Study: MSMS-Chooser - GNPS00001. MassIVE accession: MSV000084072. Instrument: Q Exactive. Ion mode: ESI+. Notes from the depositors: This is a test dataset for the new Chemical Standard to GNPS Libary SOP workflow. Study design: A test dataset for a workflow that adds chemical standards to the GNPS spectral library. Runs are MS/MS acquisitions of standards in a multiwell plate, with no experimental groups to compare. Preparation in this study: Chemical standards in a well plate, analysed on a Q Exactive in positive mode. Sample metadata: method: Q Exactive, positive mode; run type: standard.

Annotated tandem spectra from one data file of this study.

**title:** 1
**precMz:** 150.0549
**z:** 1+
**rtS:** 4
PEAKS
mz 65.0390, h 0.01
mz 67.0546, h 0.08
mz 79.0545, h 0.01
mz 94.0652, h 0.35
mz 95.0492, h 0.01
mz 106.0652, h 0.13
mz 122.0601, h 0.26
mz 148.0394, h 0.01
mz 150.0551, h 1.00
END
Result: Composition C8H8NO2+; not identified further. Likely class: Pyridines and derivatives.

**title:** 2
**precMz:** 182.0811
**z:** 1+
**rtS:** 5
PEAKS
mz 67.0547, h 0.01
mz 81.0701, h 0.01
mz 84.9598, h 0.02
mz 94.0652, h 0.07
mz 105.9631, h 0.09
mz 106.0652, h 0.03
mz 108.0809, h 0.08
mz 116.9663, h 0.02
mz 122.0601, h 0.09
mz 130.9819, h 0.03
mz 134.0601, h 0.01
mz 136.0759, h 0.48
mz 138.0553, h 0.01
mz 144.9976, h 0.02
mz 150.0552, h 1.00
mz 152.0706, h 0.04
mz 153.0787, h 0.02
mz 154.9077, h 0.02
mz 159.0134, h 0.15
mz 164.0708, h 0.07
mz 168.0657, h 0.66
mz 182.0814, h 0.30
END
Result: Likely formula C9H11NO3 ([M+H]+, ion C9H12NO3+).
Structure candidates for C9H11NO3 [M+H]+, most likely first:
  0.13 3-methoxy-6-methyl-1,3-dihydrofuro[3,4-c]pyridin-7-ol, COC1OCc2c1cnc(C)c2O
  0.12 1-methoxy-6-methyl-1,3-dihydrofuro[3,4-c]pyridin-7-ol, COC1OCc2cnc(C)c(O)c21
  0.04 3-hydroxy-5-(methoxymethyl)-2-methylpyridine-4-carbaldehyde, COCc1cnc(C)c(O)c1C=O
  0.03 methyl 4-formyl-2,5-dimethyl-1H-pyrrole-3-carboxylate, COC(=O)c1c(C)[nH]c(C)c1C=O
  0.03 Cc1ncc(CO)c(C2CO2)c1O (in silico)
  0.65 something else

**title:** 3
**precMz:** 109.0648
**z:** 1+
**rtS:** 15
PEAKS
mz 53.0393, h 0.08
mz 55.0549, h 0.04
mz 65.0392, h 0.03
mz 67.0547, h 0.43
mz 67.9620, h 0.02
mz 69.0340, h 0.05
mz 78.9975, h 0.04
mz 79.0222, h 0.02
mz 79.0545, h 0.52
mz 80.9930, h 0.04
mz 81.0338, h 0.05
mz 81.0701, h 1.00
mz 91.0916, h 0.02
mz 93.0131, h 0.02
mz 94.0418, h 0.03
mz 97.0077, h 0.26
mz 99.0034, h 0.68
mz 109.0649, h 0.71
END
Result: Composition C7H9O+; not identified further.
